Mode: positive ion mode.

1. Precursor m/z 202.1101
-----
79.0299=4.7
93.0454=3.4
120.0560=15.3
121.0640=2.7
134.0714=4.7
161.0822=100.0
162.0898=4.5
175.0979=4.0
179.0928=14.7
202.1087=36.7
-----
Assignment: The ion is C10H12N5+. Observed at 5281 s.

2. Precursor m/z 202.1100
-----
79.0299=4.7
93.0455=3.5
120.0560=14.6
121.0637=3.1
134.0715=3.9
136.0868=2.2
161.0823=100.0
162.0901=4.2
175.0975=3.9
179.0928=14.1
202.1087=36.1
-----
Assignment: The ion is C10H12N5+. Observed at 5276 s.

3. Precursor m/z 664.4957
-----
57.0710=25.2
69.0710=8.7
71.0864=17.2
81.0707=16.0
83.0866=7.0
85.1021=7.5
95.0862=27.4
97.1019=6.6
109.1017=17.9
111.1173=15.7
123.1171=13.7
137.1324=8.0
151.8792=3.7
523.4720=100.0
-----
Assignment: Level 3: PE 30:0 | C35H70NO8P | [M+H]+. Observed at 5278 s.

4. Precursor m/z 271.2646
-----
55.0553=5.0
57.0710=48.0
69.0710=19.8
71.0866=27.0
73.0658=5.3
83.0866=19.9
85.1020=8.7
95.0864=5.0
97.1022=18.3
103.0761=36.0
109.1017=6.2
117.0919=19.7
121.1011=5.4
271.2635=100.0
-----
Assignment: Likely formula C17H34O2 ([M+H]+, ion C17H35O2+). Class: Fatty Acyls. Observed at 5277 s.
Structure candidates for C17H34O2 [M+H]+, most likely first: Methyl hexadecanoate, CCCCCCCCCCCCCCCC(=O)OC, p=0.37; something else, p=0.63

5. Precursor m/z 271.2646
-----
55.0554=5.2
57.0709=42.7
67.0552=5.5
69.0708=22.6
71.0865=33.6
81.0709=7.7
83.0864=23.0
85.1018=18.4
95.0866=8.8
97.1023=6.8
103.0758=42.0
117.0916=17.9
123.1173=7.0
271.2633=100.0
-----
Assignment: Likely formula C17H34O2 ([M+H]+, ion C17H35O2+). Class: Fatty Acyls. Observed at 5273 s.
Structure candidates for C17H34O2 [M+H]+, most likely first: Methyl hexadecanoate, CCCCCCCCCCCCCCCC(=O)OC, p=0.37; something else, p=0.63

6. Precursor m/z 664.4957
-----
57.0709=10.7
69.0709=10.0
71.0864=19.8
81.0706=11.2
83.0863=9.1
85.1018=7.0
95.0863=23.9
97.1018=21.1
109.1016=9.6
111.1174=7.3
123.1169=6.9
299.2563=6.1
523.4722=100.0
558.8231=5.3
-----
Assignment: Level 3: PE 30:0 | C35H70NO8P | [M+H]+. Observed at 5276 s.

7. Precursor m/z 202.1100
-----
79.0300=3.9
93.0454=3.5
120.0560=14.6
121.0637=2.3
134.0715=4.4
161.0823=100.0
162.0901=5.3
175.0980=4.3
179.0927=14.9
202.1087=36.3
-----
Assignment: The ion is C10H12N5+. Observed at 5278 s.

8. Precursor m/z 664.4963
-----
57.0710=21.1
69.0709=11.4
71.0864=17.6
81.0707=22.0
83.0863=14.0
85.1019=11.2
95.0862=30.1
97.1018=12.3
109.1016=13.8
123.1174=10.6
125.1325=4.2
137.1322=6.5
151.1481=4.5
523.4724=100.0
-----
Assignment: Fragments are those of a phosphatidylethanolamine. Mass fits PE 30:0, C35H70NO8P, as [M+H]+. Observed at 5280 s.

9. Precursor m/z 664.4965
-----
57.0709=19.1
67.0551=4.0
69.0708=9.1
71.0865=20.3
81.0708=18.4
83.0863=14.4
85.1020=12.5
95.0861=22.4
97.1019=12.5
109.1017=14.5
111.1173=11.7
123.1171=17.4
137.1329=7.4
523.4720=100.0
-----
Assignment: Fragments are those of a phosphatidylethanolamine. Mass fits PE 30:0, C35H70NO8P, as [M+H]+. Observed at 5282 s.

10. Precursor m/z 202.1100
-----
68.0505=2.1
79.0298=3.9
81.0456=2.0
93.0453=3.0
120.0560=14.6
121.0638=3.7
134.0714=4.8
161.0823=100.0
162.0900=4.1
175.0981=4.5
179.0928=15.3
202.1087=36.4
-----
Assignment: The ion is C10H12N5+. Observed at 5279 s.

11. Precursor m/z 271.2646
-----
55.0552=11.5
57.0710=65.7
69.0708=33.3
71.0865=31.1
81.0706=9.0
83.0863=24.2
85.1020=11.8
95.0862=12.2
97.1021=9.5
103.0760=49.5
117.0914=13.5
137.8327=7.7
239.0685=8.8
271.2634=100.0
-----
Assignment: Likely formula C17H34O2 ([M+H]+, ion C17H35O2+). Class: Fatty Acyls. Observed at 5274 s.
Structure candidates for C17H34O2 [M+H]+, most likely first: Methyl hexadecanoate, CCCCCCCCCCCCCCCC(=O)OC, p=0.37; something else, p=0.63

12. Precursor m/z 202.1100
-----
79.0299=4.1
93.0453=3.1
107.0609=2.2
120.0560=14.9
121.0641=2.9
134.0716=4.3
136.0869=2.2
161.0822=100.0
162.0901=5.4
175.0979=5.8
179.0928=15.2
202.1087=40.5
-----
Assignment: The ion is C10H12N5+. Observed at 5273 s.

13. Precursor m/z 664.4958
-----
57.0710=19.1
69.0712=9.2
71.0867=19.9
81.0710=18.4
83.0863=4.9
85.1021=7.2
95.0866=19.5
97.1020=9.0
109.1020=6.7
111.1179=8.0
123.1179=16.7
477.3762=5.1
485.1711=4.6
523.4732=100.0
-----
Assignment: Lipid: PE 30:0 (C35H70NO8P, [M+H]+). Only the total of carbons and double bonds is known. Observed at 5275 s.

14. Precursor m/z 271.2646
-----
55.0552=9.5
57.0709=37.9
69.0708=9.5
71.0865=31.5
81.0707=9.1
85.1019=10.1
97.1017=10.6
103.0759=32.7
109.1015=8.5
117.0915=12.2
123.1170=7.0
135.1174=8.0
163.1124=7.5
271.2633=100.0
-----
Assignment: Likely formula C17H34O2 ([M+H]+, ion C17H35O2+). Class: Fatty Acyls. Observed at 5280 s.
Structure candidates for C17H34O2 [M+H]+, most likely first: Methyl hexadecanoate, CCCCCCCCCCCCCCCC(=O)OC, p=0.36; something else, p=0.64

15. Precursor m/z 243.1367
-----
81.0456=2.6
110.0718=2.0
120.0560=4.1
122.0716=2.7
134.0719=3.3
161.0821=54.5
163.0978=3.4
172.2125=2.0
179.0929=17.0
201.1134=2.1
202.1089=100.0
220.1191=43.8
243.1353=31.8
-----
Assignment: The ion is C12H15N6+. This ion alone may not settle the call. Observed at 5274 s.

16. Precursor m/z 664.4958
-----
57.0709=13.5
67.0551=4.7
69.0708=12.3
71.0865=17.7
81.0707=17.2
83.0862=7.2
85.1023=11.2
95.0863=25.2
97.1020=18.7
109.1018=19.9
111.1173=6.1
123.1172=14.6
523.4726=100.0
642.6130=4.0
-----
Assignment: Lipid: PE 30:0 (C35H70NO8P, [M+H]+). Observed at 5279 s.

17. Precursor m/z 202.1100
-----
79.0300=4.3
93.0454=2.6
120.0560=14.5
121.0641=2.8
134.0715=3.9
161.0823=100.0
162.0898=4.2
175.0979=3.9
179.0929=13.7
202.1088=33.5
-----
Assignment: The ion is C10H12N5+. Observed at 5272 s.

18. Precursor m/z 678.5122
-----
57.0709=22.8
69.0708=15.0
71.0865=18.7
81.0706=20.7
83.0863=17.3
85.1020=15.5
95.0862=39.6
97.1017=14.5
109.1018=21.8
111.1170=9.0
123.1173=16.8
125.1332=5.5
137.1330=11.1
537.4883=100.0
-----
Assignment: [M+H]+ of PE 31:0, C36H72NO8P (rule-based lipid annotation). Sum composition; the individual chains are not resolved. Observed at 5282 s.

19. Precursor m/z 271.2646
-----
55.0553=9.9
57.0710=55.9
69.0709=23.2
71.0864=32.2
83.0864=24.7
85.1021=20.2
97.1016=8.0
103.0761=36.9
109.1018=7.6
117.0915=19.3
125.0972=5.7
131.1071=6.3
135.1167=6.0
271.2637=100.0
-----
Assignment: Likely formula C17H34O2 ([M+H]+, ion C17H35O2+). Class: Fatty Acyls. Observed at 5276 s.
Structure candidates for C17H34O2 [M+H]+, most likely first: Methyl hexadecanoate, CCCCCCCCCCCCCCCC(=O)OC, p=0.37; something else, p=0.63

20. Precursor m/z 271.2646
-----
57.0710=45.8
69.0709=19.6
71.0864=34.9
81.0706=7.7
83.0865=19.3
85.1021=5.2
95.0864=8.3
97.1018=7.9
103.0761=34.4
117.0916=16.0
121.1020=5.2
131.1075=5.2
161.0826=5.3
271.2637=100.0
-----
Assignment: Likely formula C17H34O2 ([M+H]+, ion C17H35O2+). Class: Fatty Acyls. Observed at 5279 s.
Structure candidates for C17H34O2 [M+H]+, most likely first: Methyl hexadecanoate, CCCCCCCCCCCCCCCC(=O)OC, p=0.37; something else, p=0.63

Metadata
Organism: Streptomyces coelicolor
MS platform: Diones UltiMate 3000
Study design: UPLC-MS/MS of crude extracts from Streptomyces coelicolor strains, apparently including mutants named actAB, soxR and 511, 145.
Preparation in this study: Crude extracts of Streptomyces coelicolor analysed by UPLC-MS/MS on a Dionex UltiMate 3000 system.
Dataset: Streptomyces data August 2019
Keywords: Streptomyces
